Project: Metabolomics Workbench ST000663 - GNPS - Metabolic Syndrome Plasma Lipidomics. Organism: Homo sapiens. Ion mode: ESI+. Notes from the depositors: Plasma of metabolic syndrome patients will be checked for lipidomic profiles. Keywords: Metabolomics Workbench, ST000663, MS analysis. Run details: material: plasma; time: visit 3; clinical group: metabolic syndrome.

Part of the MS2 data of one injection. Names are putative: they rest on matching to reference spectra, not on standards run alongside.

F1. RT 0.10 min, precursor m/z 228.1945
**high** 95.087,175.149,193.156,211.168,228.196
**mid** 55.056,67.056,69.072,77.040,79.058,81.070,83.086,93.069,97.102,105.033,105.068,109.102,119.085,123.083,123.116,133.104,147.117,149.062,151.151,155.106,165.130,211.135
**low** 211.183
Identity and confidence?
Composition C13H26NO2+; not identified further. Likely class: Fatty Acyls.
Assigned peaks: 228.196 precursor; 211.168 C13H23O2+; 175.149 C13H19+; 155.106 C9H15O2+; 147.117 C11H15+; 123.116 C9H15+; 119.085 C9H11+; 109.102 C8H13+; 97.102 C7H13+; 95.087 C7H11+; 93.069 C7H9+; 83.086 C6H11+; 81.070 C6H9+

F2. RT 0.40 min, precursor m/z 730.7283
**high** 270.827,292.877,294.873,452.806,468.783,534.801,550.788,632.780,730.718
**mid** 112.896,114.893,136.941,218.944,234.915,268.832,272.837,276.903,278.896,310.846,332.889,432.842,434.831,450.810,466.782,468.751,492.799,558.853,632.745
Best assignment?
Unknown.

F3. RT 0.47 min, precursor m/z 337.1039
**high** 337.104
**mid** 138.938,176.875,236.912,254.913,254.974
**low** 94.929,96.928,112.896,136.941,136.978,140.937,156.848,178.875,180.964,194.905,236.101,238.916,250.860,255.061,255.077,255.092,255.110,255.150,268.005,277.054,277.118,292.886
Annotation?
Unknown.

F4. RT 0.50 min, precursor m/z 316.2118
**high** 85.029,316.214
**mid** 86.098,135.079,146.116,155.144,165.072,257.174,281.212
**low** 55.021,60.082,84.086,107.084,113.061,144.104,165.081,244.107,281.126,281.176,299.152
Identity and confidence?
acylcarnitine; CAR 9:1;O; C16H29NO5; [M+H]+.
Assigned peaks: 316.214 precursor; 281.176 C16H25O4+; 257.174 C14H25O4+; 155.144 C10H19O+; 113.061 C6H9O2+; 85.029 C4H5O2+

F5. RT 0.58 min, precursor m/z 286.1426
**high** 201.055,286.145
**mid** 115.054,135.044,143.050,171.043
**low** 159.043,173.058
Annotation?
[M+H]+, C17H19NO3, O=C(C=CC=Cc1ccc2c(c1)OCO2)N1CCCCC1, Piperine [level 2]. Compound class: Alkaloids and derivatives.
Assigned peaks: 286.145 precursor; 201.055 C12H9O3+ (piece *C(=O)C=CC=Cc1ccc2c(c1)OCO2); 171.043 C11H7O2+; 159.043 C10H7O2+; 143.050 C10H7O+; 135.044 C8H7O2+; 115.054 C9H7+

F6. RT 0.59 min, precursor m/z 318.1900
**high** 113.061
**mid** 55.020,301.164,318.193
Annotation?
Level 4: C15H28NO6+.
Assigned peaks: 318.193 precursor; 301.164 C15H25O6+; 113.061 C6H9O2+

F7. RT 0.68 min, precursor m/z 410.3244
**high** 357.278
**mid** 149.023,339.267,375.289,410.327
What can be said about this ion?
ChenoDeoxyCholic acid, CC(CCC(=O)O)C1CCC2C3C(O)CC4CC(O)CCC4(C)C3CCC12C or a close isomer (C24H40O4, [M+NH4]+). Likely class: Steroids and steroid derivatives.
Ranked candidates for C24H40O4 [M+NH4]+: Deoxycholic acid, CC(CCC(=O)O)C1CCC2C3CCC4CC(O)CCC4(C)C3CC(O)C12C 0.30; ChenoDeoxyCholic acid, CC(CCC(=O)O)C1CCC2C3C(O)CC4CC(O)CCC4(C)C3CCC12C 0.11; Hyodeoxycholic acid, CC(CCC(=O)O)C1CCC2C3CC(O)C4CC(O)CCC4(C)C3CCC12C 0.09; 11beta,12beta-Dihydroxy-5beta-cholan-24-oic Acid, CC(CCC(=O)O)C1CCC2C3CCC4CCCCC4(C)C3C(O)C(O)C12C 0.05; CC(CCC(=O)O)C1CCC2C3CCC4CC(O)CCC4(C)C3C(O)CC12C 0.05; something else 0.40
Assigned peaks: 410.327 precursor; 375.289 C24H39O3+; 357.278 C24H37O2+; 339.267 C24H35O+; 149.023 C8H5O3+

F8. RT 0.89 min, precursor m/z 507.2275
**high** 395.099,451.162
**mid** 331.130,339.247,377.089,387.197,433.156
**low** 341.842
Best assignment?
No confident match or formula.

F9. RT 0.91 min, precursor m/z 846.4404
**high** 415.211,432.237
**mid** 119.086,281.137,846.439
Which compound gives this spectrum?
Unknown.

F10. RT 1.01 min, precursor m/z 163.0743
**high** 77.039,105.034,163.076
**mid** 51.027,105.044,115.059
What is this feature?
Composition C10H11O2+; not identified further.
Ranked candidates: Allyl benzoate, C=CCOC(=O)c1ccccc1 as [M+H]+ 0.30; Benzoylacetone, CC(=O)CC(=O)c1ccccc1 as [M+H]+ 0.07; cyclopropyl benzoate, O=C(OC1CC1)c1ccccc1 as [M+H]+ 0.04; 3-hydroxypropyl benzoate, O=C(OCCCO)c1ccccc1 as [M+H-H2O]+ 0.03; 2-hydroxypropyl benzoate, CC(O)COC(=O)c1ccccc1 as [M+H-H2O]+ 0.03; something else 0.53
Assigned peaks: 163.076 precursor; 105.034 C7H5O+; 77.039 C6H5+

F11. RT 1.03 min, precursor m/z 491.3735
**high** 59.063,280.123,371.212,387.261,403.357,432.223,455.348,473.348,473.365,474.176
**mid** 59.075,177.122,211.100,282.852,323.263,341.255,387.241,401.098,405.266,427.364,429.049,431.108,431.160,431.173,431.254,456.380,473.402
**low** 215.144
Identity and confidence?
Unassigned.

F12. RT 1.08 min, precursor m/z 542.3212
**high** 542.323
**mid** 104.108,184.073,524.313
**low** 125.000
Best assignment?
LPC 20:5, C28H48NO7P, [M+H]+; lysophosphatidylcholine by its class-specific fragments. The chain is known only by its carbons and double bonds.
Assigned peaks: 542.323 precursor; 524.313 C28H47NO6P+; 184.073 C5H15NO4P+; 125.000 C2H6O4P+

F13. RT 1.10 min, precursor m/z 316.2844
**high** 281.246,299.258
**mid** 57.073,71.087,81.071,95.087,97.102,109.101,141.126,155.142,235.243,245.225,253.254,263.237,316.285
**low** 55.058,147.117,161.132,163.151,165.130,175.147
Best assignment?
Level 3: related to the [M+NH4]+ ion of Nephromopsic acid, CCCCCCCCCCCCCC1OC(=O)C(C)C1C(=O)O, with -CO (-27.9949 Da). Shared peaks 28, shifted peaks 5. That gives C18H34O3 ([M+NH4]+). The scaffold is a hypothesis.
Assigned peaks: 316.285 precursor; 299.258 C18H35O3+; 281.246 C18H33O2+; 263.237 C18H31O+; 253.254 C17H33O+; 245.225 C18H29+; 235.243 C17H31+; 161.132 C12H17+; 147.117 C11H15+; 109.101 C8H13+; 97.102 C7H13+

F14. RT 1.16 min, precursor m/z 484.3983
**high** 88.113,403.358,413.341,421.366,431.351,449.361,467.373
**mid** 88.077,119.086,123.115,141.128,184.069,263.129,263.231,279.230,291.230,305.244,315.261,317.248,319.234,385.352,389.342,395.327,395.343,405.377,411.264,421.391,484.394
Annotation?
Tentative composition C28H54NO5+.
Assigned peaks: 467.373 C28H51O5+; 449.361 C28H49O4+; 431.351 C28H47O3+; 421.366 C27H49O3+; 413.341 C28H45O2+; 403.358 C27H47O2+; 389.342 C26H45O2+; 279.230 C18H31O2+; 141.128 C9H17O+; 119.086 C9H11+

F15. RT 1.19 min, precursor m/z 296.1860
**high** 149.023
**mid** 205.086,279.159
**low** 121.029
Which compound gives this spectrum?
Dibutyl phthalate, CCCCOC(=O)c1ccccc1C(=O)OCCCC or a close isomer (C16H22O4, [M+NH4]+). Likely class: Benzene and substituted derivatives.
Ranked candidates for C16H22O4 [M+NH4]+: Dibutyl phthalate, CCCCOC(=O)c1ccccc1C(=O)OCCCC 0.90; Diisobutyl phthalate, CC(C)COC(=O)c1ccccc1C(=O)OCC(C)C 0.03; something else 0.07
Assigned peaks: 279.159 C16H23O4+; 149.023 C8H5O3+; 121.029 C7H5O2+

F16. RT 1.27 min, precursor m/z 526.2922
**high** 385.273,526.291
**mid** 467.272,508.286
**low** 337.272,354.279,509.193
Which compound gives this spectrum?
Fragments are those of a lysophosphatidylethanolamine. Mass fits LPE 22:6, C27H44NO7P, as [M+H]+.
Assigned peaks: 526.291 precursor; 508.286 C27H43NO6P+; 385.273 C25H37O3+; 337.272 C21H37O3+

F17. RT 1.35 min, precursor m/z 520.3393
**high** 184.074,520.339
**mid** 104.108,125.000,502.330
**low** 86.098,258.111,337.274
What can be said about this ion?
[M+H]+ of LPC 18:2, C26H50NO7P (rule-based lipid annotation). Double-bond position and branching are not determined.
Assigned peaks: 520.339 precursor; 502.330 C26H49NO6P+; 337.274 C21H37O3+; 258.111 C8H21NO6P+; 184.074 C5H15NO4P+; 125.000 C2H6O4P+; 104.108 C5H14NO+; 86.098 C5H12N+

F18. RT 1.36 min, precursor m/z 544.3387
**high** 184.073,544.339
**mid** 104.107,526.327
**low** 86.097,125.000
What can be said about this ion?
LPC 20:4, C28H50NO7P, [M+H]+; lysophosphatidylcholine by its class-specific fragments.
Assigned peaks: 544.339 precursor; 526.327 C28H49NO6P+; 184.073 C5H15NO4P+; 125.000 C2H6O4P+; 104.107 C5H14NO+; 86.097 C5H12N+

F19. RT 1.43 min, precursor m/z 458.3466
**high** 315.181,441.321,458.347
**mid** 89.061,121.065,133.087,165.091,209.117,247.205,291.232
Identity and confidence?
Likely formula C25H44O6 ([M+NH4]+, ion C25H48NO6+). Likely class: Benzene and substituted derivatives.
Ranked candidates for C25H44O6 [M+NH4]+: CCCCCCC(C)(C)c1ccc(OCCOCCOCCOCCOCCO)cc1 0.50; CCCCCCCCCc1ccc(OCCOCCOCCOCCOCCO)cc1 0.06; CCC(C)CCC(CC)c1ccc(OCCOCCOCCOCCOCCO)cc1 0.04; CCCCCC(C)(CC)c1ccc(OCCOCCOCCOCCOCCO)cc1 0.04; something else 0.36
Assigned peaks: 458.347 precursor; 441.321 C25H45O6+; 315.181 C16H27O6+; 247.205 C17H27O+; 209.117 C12H17O3+; 165.091 C10H13O2+; 121.065 C8H9O+

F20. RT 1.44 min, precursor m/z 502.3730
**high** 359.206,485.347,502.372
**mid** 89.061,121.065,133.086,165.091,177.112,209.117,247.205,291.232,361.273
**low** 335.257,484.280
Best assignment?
Likely formula C27H48O7 ([M+NH4]+, ion C27H52NO7+). Likely class: Benzene and substituted derivatives.
Ranked candidates for C27H48O7 [M+NH4]+: CCCCCCC(C)(C)c1ccc(OCCOCCOCCOCCOCCOCCO)cc1 0.13; CCCCCCCCCc1ccc(OCCOCCOCCOCCOCCOCCO)cc1 0.12; something else 0.75
Assigned peaks: 502.372 precursor; 485.347 C27H49O7+; 359.206 C18H31O7+; 247.205 C17H27O+; 209.117 C12H17O3+; 165.091 C10H13O2+; 121.065 C8H9O+

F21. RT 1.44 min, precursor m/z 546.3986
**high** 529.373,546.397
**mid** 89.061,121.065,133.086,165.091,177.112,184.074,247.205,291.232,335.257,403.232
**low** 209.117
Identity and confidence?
Likely formula C29H52O8 ([M+NH4]+, ion C29H56NO8+). Likely class: Benzene and substituted derivatives.
Ranked candidates for C29H52O8 [M+NH4]+: CCCCCCC(C)(C)c1ccc(OCCOCCOCCOCCOCCOCCOCCO)cc1 0.31; CCCCCCCCCc1ccc(OCCOCCOCCOCCOCCOCCOCCO)cc1 0.15; CCC(C)CCC(CC)c1ccc(OCCOCCOCCOCCOCCOCCOCCO)cc1 0.05; CC(C)CCCCCCc1ccc(OCCOCCOCCOCCOCCOCCOCCO)cc1 0.04; something else 0.45
Assigned peaks: 546.397 precursor; 529.373 C29H53O8+; 403.232 C20H35O8+; 291.232 C19H31O2+; 247.205 C17H27O+; 209.117 C12H17O3+; 184.074 C9H12O4+•; 165.091 C10H13O2+; 121.065 C8H9O+

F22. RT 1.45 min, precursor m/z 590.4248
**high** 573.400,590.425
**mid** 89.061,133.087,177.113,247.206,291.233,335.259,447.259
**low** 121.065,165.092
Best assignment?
Likely formula C31H56O9 ([M+NH4]+, ion C31H60NO9+). Likely class: Phenol ethers.
Ranked candidates for C31H56O9 [M+NH4]+: CCCCCCCCCc1ccc(OCCOCCOCCOCCOCCOCCOCCOCCO)cc1 0.43; CCCCCCC(C)(C)c1ccc(OCCOCCOCCOCCOCCOCCOCCOCCO)cc1 0.11; CCCCC(CCCC)c1ccc(OCCOCCOCCOCCOCCOCCOCCOCCO)cc1 0.04; CCC(C)CCC(CC)c1ccc(OCCOCCOCCOCCOCCOCCOCCOCCO)cc1 0.04; something else 0.38
Assigned peaks: 590.425 precursor; 573.400 C31H57O9+; 447.259 C22H39O9+; 291.233 C19H31O2+; 247.206 C17H27O+; 165.092 C10H13O2+; 121.065 C8H9O+
